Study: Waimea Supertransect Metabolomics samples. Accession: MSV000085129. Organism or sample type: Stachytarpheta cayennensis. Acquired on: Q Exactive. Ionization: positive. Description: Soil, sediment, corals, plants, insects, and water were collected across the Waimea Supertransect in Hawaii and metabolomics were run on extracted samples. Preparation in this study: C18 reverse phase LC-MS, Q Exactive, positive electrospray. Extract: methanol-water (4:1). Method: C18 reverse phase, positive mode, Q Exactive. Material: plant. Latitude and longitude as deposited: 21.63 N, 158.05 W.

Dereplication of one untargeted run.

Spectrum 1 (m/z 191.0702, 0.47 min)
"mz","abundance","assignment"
"191.0700","77","C11H11O3+ (precursor)"
"159.0439","100","C10H7O2+"
"131.0491","21","C9H7O+"
"119.0856","7","C9H11+"
"103.0545","5","C8H7+"
Call: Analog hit: Sinapyl alcohol | COc1cc(C=CCO)cc(OC)c1O | [M+H-H2O]+ | delta -2.0157 | -H2. That gives C11H11O3+. The formula is firmer than the structure.

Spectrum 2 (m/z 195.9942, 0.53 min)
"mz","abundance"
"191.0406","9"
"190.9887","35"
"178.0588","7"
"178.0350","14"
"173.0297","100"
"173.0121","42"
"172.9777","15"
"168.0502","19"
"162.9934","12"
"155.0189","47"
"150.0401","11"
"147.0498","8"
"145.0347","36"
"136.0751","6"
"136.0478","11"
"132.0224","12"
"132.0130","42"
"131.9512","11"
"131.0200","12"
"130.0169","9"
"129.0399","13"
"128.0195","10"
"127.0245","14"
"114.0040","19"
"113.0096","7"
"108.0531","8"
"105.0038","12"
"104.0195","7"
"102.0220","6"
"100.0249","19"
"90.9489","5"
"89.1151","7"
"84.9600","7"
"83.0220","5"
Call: Unassigned.

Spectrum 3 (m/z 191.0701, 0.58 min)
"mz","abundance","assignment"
"191.0701","74","C11H11O3+ (precursor)"
"159.0440","100","C10H7O2+"
"131.0492","19","C9H7O+"
"119.0857","7","C9H11+"
"103.0546","5","C8H7+"
Call: Composition C11H11O3+; not identified further.

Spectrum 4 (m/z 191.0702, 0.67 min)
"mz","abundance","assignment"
"191.0700","76","C11H11O3+ (precursor)"
"159.0439","100","C10H7O2+"
"131.0491","18","C9H7O+"
"119.0856","7","C9H11+"
"103.0545","5","C8H7+"
"95.0495","5","C6H7O+"
Call: Level 3: related to the [M+H-H2O]+ ion of Sinapyl alcohol, COc1cc(C=CCO)cc(OC)c1O, with -H2 (-2.0157 Da). That gives C11H11O3+. Treat the relationship as a lead only.

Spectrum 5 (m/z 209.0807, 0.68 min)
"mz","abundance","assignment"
"209.0808","27","C11H13O4+ (precursor)"
"195.0651","41","C10H11O4+"
"191.0701","20","C11H11O3+"
"177.0545","100","C10H9O3+"
"159.0439","16","C10H7O2+"
"149.0597","91","C9H9O2+"
"135.0440","14","C8H7O2+"
"131.0492","17","C9H7O+"
"121.0649","24","C8H9O+"
"107.0495","7","C7H7O+"
"93.0703","12","C7H9+"
"91.0548","5","C7H7+"
Call: Composition C11H13O4+; not identified further.

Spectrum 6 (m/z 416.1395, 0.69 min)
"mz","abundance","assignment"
"219.0496","52","C8H11O7+"
"201.0393","58","C8H9O6+"
"118.0865","7",""
"115.0392","100","C5H7O3+"
"105.0187","17","C3H5O4+"
"104.0709","7",""
"97.0288","57","C5H5O2+"
"87.0447","7","C4H7O2+"
"87.0082","19","C3H3O3+"
"85.0289","25","C4H5O2+"
Call: Ion C14H26NO13+, likely [M+NH4]+ of C14H22O13; structure open. Class: Organooxygen compounds.

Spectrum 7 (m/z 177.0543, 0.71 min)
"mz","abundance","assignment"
"177.0545","58","C10H9O3+ (precursor)"
"159.0440","5","C10H7O2+"
"149.0597","100","C9H9O2+"
"136.0618","5",""
"135.9264","4",""
"131.0902","5",""
"131.0702","5",""
"131.0492","4","C9H7O+"
"121.0649","27","C8H9O+"
"105.0702","11","C8H9+"
"103.0546","5","C8H7+"
"95.0496","7","C6H7O+"
"93.0704","46","C7H9+"
"91.0547","17","C7H7+"
"87.0446","6",""
"84.0813","4",""
Call: Composition C10H9O3+; not identified further. Class: Benzofurans.

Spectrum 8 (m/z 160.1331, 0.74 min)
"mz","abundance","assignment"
"160.1331","100","C8H18NO2+ (precursor)"
"142.0866","3",""
"142.0348","3",""
"131.9740","2",""
"128.0191","3",""
"119.0188","2",""
"114.0916","11","C6H12NO+"
"114.0552","20",""
"113.9639","16",""
"101.0601","39","C5H9O2+"
"96.0812","2","C6H10N+"
"90.9482","2",""
"86.0606","6","C4H8NO+"
"83.0496","3","C5H7O+"
Call: Composition C8H18NO2+; not identified further.
